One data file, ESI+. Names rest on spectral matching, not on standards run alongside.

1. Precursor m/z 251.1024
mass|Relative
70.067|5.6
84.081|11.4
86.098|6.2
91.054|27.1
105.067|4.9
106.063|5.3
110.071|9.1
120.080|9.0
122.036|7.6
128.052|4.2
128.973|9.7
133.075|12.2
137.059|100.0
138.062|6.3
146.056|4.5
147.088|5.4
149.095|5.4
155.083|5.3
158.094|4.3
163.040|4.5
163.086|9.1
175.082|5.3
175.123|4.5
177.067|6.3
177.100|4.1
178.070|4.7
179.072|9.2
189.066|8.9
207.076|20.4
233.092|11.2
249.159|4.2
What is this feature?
C12H15N2O4+; most likely C12H14N2O4 as [M+H]+. No structure assigned. RT = 2.6 min.
Fragment ions: 70.067 C4H8N+ loss of C8H7NO4; 84.081 C5H10N+ loss of C7H5NO4; 91.054 C7H7+ loss of C5H8N2O4; 105.067 C3H9N2O2+ loss of C9H6O2; 120.080 C8H10N+ loss of C4H5NO4; 133.075 C8H9N2+ loss of C4H6O4; 137.059 C8H9O2+ loss of C4H6N2O2; 149.095 C10H13O+ loss of C2H2N2O3; 155.083 C7H11N2O2+ loss of C5H4O2; 163.040 C9H7O3+ loss of C3H8N2O; 163.086 C9H11N2O+ loss of C3H4O3; 177.067 C9H9N2O2+ loss of C3H6O2; 179.072 C10H11O3+ loss of C2H4N2O; 189.066 C10H9N2O2+ loss of C2H6O2; 207.076 C10H11N2O3+ loss of C2H4O; 233.092 C12H13N2O3+ loss of H2O

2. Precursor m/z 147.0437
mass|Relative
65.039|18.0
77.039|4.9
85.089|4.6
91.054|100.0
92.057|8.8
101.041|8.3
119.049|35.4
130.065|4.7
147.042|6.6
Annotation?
The ion is C9H7O2+. Possibly formed in the source. RT = 2.7 min.
Fragment ions: 65.039 C5H5+ loss of C4H2O2; 77.039 C6H5+ loss of C3H2O2; 91.054 C7H7+ loss of C2O2; 119.049 C8H7O+ loss of CO

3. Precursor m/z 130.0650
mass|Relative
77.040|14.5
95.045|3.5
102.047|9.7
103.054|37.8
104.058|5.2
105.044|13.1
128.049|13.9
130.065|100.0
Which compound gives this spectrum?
The ion is C9H8N+. RT = 3.0 min.
Fragment ions: 77.040 C6H5+ loss of C3H3N; 103.054 C8H7+ loss of HCN; 130.065 precursor

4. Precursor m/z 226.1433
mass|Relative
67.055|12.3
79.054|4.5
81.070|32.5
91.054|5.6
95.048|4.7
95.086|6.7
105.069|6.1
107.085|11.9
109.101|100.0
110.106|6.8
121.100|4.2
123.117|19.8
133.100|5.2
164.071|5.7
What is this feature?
The ion is C12H20NO3+. RT = 3.1 min.
Fragment ions: 67.055 C5H7+ loss of C7H13NO3; 79.054 C6H7+ loss of C6H13NO3; 81.070 C6H9+ loss of C6H11NO3; 91.054 C7H7+ loss of C5H13NO3; 95.048 C6H7O+ loss of C6H13NO2; 95.086 C7H11+ loss of C5H9NO3; 105.069 C8H9+ loss of C4H11NO3; 107.085 C8H11+ loss of C4H9NO3; 109.101 C8H13+ loss of C4H7NO3; 121.100 C9H13+ loss of C3H7NO3; 123.117 C9H15+ loss of C3H5NO3; 133.100 C10H13+ loss of C2H7NO3; 164.071 C9H10NO2+ loss of C3H10O

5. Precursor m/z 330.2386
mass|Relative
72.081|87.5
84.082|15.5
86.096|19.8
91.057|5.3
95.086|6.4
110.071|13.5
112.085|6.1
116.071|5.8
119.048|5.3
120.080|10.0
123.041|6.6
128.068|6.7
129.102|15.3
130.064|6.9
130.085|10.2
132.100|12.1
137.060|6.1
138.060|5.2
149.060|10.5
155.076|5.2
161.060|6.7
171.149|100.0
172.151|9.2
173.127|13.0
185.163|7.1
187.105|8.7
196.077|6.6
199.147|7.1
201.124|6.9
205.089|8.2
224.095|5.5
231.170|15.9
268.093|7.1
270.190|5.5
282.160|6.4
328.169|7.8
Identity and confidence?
C16H32N3O4+; most likely C16H31N3O4 as [M+H]+. No structure assigned. RT = 3.1 min.
Chance of each structure for C16H31N3O4 [M+H]+: Val-Val-Ile, CCC(C)C(NC(=O)C(NC(=O)C(N)C(C)C)C(C)C)C(=O)O (30%); Val-Val-Leu, CC(C)CC(NC(=O)C(NC(=O)C(N)C(C)C)C(C)C)C(=O)O (9%); something else (61%)
Fragment ions: 72.081 C4H10N+; 84.082 C5H10N+; 86.096 C5H12N+; 95.086 C7H11+; 110.071 C5H8N3+; 112.085 C5H10N3+; 116.071 C5H10NO2+; 120.080 C8H10N+; 123.041 C2H7N2O4+; 129.102 C6H13N2O+; 130.064 C9H8N+; 130.085 C6H12NO2+; 137.060 C8H9O2+ loss of C8H23N3O2; 149.060 C9H9O2+ loss of C7H23N3O2; 161.060 C10H9O2+ loss of C6H23N3O2; 171.149 C9H19N2O+ loss of C7H13NO3; 173.127 C8H17N2O2+ loss of C8H15NO2; 201.124 C9H17N2O3+ loss of C7H15NO; 231.170 C11H23N2O3+ loss of C5H9NO

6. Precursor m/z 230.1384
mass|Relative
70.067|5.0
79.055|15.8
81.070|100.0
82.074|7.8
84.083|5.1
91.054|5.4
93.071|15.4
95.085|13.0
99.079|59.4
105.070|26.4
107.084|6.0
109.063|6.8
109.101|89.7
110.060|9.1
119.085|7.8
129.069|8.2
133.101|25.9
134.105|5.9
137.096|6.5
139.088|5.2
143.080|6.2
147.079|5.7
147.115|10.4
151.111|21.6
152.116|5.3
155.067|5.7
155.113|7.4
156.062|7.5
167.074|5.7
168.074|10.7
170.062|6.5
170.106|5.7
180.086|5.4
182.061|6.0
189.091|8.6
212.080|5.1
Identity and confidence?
The ion is C11H20NO4+. RT = 3.2 min.
Fragment ions: 70.067 C4H8N+ loss of C7H12O4; 79.055 C6H7+ loss of C5H13NO4; 81.070 C6H9+ loss of C5H11NO4; 91.054 C7H7+ loss of C4H13NO4; 93.071 C7H9+ loss of C4H11NO4; 95.085 C7H11+ loss of C4H9NO4; 99.079 C6H11O+ loss of C5H9NO3; 105.070 C8H9+ loss of C3H11NO4; 107.084 C8H11+ loss of C3H9NO4; 109.101 C8H13+ loss of C3H7NO4; 110.060 C6H8NO+ loss of C5H12O3; 119.085 C9H11+ loss of C2H9NO4; 129.069 C10H9+ loss of CH11NO4; 133.101 C10H13+ loss of CH7NO4; 137.096 C9H13O+ loss of C2H7NO3; 147.079 C10H11O+ loss of CH9NO3; 151.111 C10H15O+ loss of CH5NO3

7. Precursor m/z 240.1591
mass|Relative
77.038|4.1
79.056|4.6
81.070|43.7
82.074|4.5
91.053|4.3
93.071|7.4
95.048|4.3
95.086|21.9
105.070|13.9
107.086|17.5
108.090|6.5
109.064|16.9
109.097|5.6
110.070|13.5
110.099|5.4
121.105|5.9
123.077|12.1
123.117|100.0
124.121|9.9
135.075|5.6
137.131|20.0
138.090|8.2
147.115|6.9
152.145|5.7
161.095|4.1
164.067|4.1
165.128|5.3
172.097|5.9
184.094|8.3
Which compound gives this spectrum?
The ion is C13H22NO3+. RT = 3.3 min.
Fragment ions: 77.038 C6H5+ loss of C7H17NO3; 79.056 C6H7+ loss of C7H15NO3; 81.070 C6H9+ loss of C7H13NO3; 91.053 C7H7+ loss of C6H15NO3; 93.071 C7H9+ loss of C6H13NO3; 95.048 C6H7O+ loss of C7H15NO2; 95.086 C7H11+ loss of C6H11NO3; 105.070 C8H9+ loss of C5H13NO3; 107.086 C8H11+ loss of C5H11NO3; 109.064 C7H9O+ loss of C6H13NO2; 123.117 C9H15+ loss of C4H7NO3; 137.131 C10H17+ loss of C3H5NO3; 138.090 C8H12NO+ loss of C5H10O2; 152.145 C10H18N+ loss of C3H4O3; 161.095 C11H13O+ loss of C2H9NO2; 165.128 C11H17O+ loss of C2H5NO2; 172.097 C8H14NO3+ loss of C5H8

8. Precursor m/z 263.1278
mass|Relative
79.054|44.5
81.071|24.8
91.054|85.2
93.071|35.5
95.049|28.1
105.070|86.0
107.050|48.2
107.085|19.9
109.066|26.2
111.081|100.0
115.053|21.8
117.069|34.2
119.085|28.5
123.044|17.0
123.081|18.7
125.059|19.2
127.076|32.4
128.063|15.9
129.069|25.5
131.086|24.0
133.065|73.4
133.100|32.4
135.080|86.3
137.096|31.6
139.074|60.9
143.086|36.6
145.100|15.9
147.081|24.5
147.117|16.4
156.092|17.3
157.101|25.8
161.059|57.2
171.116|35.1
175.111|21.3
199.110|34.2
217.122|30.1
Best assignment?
C15H19O4+; most likely C15H18O4 as [M+H]+. No structure assigned. RT = 3.9 min.
Fragment ions: 79.054 C6H7+ loss of C9H12O4; 81.071 C6H9+ loss of C9H10O4; 91.054 C7H7+ loss of C8H12O4; 93.071 C7H9+ loss of C8H10O4; 95.049 C6H7O+ loss of C9H12O3; 105.070 C8H9+ loss of C7H10O4; 107.050 C7H7O+ loss of C8H12O3; 107.085 C8H11+ loss of C7H8O4; 109.066 C7H9O+ loss of C8H10O3; 111.081 C7H11O+ loss of C8H8O3; 115.053 C9H7+ loss of C6H12O4; 117.069 C9H9+ loss of C6H10O4; 119.085 C9H11+ loss of C6H8O4; 123.044 C7H7O2+ loss of C8H12O2; 123.081 C8H11O+ loss of C7H8O3; 125.059 C7H9O2+ loss of C8H10O2; 127.076 C7H11O2+ loss of C8H8O2; 129.069 C10H9+ loss of C5H10O4; 131.086 C10H11+ loss of C5H8O4; 133.065 C9H9O+ loss of C6H10O3; 133.100 C10H13+ loss of C5H6O4; 135.080 C9H11O+ loss of C6H8O3; 137.096 C9H13O+ loss of C6H6O3; 139.074 C8H11O2+ loss of C7H8O2; 143.086 C11H11+ loss of C4H8O4; 145.100 C11H13+ loss of C4H6O4; 147.081 C10H11O+ loss of C5H8O3; 147.117 C11H15+ loss of C4H4O4; 157.101 C12H13+ loss of C3H6O4; 161.059 C10H9O2+ loss of C5H10O2; 171.116 C13H15+ loss of C2H4O4; 175.111 C12H15O+ loss of C3H4O3; 199.110 C14H15O+ loss of CH2O2 + H2O; 217.122 C14H17O2+ loss of CH2O2

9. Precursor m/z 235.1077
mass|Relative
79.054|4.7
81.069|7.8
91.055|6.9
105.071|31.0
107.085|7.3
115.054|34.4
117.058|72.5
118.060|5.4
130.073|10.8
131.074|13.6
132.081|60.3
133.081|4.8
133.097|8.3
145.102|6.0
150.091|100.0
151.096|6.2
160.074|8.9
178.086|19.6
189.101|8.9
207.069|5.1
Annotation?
C12H15N2O3+; most likely C12H14N2O3 as [M+H]+. No structure assigned. Likely class: Carboxylic acids and derivatives. RT = 4.2 min.
Chance of each structure for C12H14N2O3 [M+H]+: C=CCCc1ccc(C(=O)NCC(=O)O)nc1 (in silico) (17%); something else (83%)
Fragment ions: 79.054 C6H7+ loss of C6H8N2O3; 81.069 C6H9+ loss of C6H6N2O3; 91.055 C7H7+ loss of C5H8N2O3; 105.071 C8H9+ loss of C4H6N2O3; 107.085 C8H11+ loss of C4H4N2O3; 115.054 C9H7+ loss of C3H8N2O3; 132.081 C9H10N+ loss of C3H5NO3; 145.102 C11H13+ loss of CH2N2O3; 150.091 C9H12NO+ loss of C3H3NO2; 160.074 C10H10NO+ loss of C2H5NO2; 178.086 C10H12NO2+ loss of C2H3NO; 189.101 C11H13N2O+ loss of CH2O2

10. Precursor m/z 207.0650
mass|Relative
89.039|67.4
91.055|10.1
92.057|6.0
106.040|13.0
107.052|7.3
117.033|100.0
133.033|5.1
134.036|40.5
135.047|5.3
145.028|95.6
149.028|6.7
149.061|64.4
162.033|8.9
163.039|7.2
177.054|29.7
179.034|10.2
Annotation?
The ion is C11H11O4+. RT = 4.4 min.
Fragment ions: 89.039 C7H5+ loss of C4H6O4; 91.055 C7H7+ loss of C4H4O4; 117.033 C8H5O+ loss of C3H6O3; 145.028 C9H5O2+ loss of C2H6O2; 149.061 C9H9O2+ loss of C2H2O2; 163.039 C9H7O3+ loss of C2H4O; 177.054 C10H9O3+ loss of CH2O; 179.034 C9H7O4+ loss of C2H4

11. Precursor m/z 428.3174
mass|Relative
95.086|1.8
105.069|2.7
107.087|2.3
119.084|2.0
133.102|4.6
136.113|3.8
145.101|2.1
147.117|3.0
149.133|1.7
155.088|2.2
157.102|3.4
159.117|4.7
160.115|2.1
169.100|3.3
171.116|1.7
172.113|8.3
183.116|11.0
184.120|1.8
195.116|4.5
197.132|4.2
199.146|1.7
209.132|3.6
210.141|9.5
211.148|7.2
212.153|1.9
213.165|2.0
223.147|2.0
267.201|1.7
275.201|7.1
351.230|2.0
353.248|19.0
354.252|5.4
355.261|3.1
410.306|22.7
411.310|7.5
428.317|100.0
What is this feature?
Best ion formula, uncertain: C27H42NO3+. RT = 5.1 min.
Fragment ions: 95.086 C7H11+; 105.069 C8H9+; 107.087 C8H11+; 119.084 C9H11+; 133.102 C10H13+; 136.113 C9H14N+; 145.101 C11H13+; 147.117 C11H15+; 149.133 C11H17+; 155.088 C12H11+; 157.102 C12H13+; 159.117 C12H15+; 169.100 C13H13+; 171.116 C13H15+; 172.113 C12H14N+; 183.116 C14H15+; 195.116 C15H15+; 197.132 C15H17+; 199.146 C15H19+; 209.132 C16H17+; 211.148 C16H19+; 213.165 C16H21+; 223.147 C17H19+; 275.201 C18H27O2+ loss of C9H15NO; 351.230 C24H31O2+ loss of C3H11NO; 353.248 C24H33O2+ loss of C3H9NO; 355.261 C24H35O2+ loss of C3H7NO; 410.306 C27H40NO2+ loss of H2O; 428.317 precursor

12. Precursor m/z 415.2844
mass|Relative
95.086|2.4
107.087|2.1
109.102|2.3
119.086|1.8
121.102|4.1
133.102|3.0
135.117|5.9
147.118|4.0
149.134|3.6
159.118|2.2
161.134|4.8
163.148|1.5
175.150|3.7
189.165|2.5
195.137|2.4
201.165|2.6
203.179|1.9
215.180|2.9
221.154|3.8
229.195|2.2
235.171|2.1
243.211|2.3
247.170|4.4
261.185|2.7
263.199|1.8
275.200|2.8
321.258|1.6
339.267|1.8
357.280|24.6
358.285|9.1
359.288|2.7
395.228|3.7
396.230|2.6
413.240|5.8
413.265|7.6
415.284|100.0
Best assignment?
C24H40O4, [M+Na]+: Deoxycholic acid or an isomer (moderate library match). CC(CCC(=O)O)C1CCC2C3CCC4CC(O)CCC4(C)C3CC(O)C12C Alternative with the same formula: ChenoDeoxyCholic acid (CC(CCC(=O)O)C1CCC2C3C(O)CC4CC(O)CCC4(C)C3CCC12C). Class: Lipids and lipid-like molecules / Steroids and steroid derivatives. RT = 6.1 min.
Fragment ions: 95.086 C7H11+; 107.087 C8H11+; 109.102 C8H13+; 119.086 C9H11+; 121.102 C9H13+; 133.102 C10H13+; 135.117 C10H15+; 147.118 C11H15+; 149.134 C11H17+; 159.118 C12H15+; 161.134 C12H17+; 163.148 C12H19+; 175.150 C13H19+; 189.165 C14H21+; 201.165 C15H21+; 215.180 C16H23+; 235.171 C15H23O2+ loss of C9H17NaO2; 415.284 precursor

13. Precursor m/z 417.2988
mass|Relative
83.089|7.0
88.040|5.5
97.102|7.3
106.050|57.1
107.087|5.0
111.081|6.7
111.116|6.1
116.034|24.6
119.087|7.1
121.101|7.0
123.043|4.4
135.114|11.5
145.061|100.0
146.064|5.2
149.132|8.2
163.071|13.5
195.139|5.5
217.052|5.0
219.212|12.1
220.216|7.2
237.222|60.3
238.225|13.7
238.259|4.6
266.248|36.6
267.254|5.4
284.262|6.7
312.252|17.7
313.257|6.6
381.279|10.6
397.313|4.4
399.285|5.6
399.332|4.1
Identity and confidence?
C21H41N2O6+; most likely C21H40N2O6 as [M+H]+. No structure assigned. RT = 6.3 min.
Chance of each structure for C21H40N2O6 [M+H]+: CCCCCCCCCCCCCC(O)CC(=O)NCC(=O)NC(CO)C(=O)O (in silico) (13%); CC(C)CCCCCCCCCCC(O)CC(=O)NCC(=O)NC(CO)C(=O)O (in silico) (7%); something else (80%)
Fragment ions: 88.040 C3H6NO2+; 97.102 C7H13+; 106.050 C3H8NO3+; 107.087 C8H11+; 111.081 C7H11O+; 111.116 C8H15+; 116.034 C4H6NO3+; 119.087 C9H11+; 121.101 C9H13+; 123.043 C7H7O2+; 135.114 C5H15N2O2+; 145.061 C5H9N2O3+; 149.132 C11H17+; 163.071 C5H11N2O4+; 195.139 C12H19O2+; 219.212 C16H27+ loss of C5H14N2O6; 237.222 C16H29O+ loss of C5H12N2O5; 266.248 C17H32NO+ loss of C4H9NO5; 284.262 C17H34NO2+ loss of C4H7NO4; 312.252 C18H34NO3+ loss of C3H7NO3; 381.279 C21H37N2O4+ loss of 2 H2O; 399.285 C21H39N2O5+ loss of H2O

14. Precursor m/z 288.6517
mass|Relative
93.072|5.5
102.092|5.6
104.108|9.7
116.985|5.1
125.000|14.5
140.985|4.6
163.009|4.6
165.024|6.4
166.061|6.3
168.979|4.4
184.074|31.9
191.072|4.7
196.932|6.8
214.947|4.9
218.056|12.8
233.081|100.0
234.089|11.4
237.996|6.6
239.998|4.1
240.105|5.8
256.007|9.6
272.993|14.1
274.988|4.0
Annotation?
No annotation. RT = 6.4 min

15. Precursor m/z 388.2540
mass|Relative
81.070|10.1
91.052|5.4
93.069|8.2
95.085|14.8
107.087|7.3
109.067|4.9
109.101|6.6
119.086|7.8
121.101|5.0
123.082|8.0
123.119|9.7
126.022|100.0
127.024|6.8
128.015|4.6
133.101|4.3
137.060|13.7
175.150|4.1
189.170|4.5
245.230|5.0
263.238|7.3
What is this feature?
Tentative: FA 18:2 amide of taurine (C20H37NO4S, [M+H]+). Class: N-acyl amide. RT = 6.5 min.
Fragment ions: 81.070 C6H9+; 93.069 C7H9+; 95.085 C7H11+; 107.087 C8H11+; 109.101 C8H13+; 119.086 C9H11+; 121.101 C9H13+; 123.082 C8H11O+; 123.119 C9H15+; 126.022 C2H8NO3S+; 133.101 C10H13+; 245.230 C15H33S+ loss of C5H5NO4; 263.238 C18H31O+ loss of C2H7NO3S

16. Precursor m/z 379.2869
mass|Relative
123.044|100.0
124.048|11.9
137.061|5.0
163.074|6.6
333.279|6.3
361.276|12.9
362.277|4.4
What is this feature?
The ion is C23H39O4+. RT = 7.1 min.
Fragment ions: 123.044 C7H7O2+; 137.061 C8H9O2+; 163.074 C10H11O2+; 333.279 C22H37O2+ loss of CH2O2; 361.276 C23H37O3+ loss of H2O

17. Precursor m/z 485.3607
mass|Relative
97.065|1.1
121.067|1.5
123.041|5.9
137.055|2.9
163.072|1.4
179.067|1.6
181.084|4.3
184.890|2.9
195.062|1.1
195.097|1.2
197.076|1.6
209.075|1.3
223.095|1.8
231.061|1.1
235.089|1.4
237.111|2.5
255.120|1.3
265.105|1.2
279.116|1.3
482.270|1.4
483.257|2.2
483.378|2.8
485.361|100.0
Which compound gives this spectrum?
C29H50NaO4+; most likely C29H50O4 as [M+Na]+. No structure assigned. Likely class: Prenol lipids. This ion alone may not settle the call. RT = 8.2 min.
Fragment ions: 97.065 C6H9O+; 121.067 C8H9O+; 123.041 C5H8NaO2+; 163.072 C8H12NaO2+; 179.067 C8H12NaO3+; 195.062 C8H12NaO4+; 195.097 C9H16NaO3+; 197.076 C8H14NaO4+; 231.061 C11H12NaO4+; 485.361 precursor

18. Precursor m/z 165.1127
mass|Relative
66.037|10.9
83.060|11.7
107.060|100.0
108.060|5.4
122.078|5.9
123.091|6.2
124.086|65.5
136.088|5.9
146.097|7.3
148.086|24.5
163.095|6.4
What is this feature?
The ion is C8H13N4+. RT = 12.2 min.
Fragment ions: 83.060 C4H7N2+ loss of C4H6N2; 107.060 C6H7N2+ loss of C2H6N2; 123.091 C7H11N2+ loss of CH2N2; 124.086 C6H10N3+ loss of C2H3N; 136.088 C7H10N3+ loss of CH3N; 148.086 C8H10N3+ loss of NH3

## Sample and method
Organism: Mus musculus
Instrument: maXis
Preparation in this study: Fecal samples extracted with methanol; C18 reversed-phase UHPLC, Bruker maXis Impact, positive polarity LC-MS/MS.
Material: feces
Extract: methanol
Method: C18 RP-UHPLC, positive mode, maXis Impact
Project: SEED Mouse Fecal
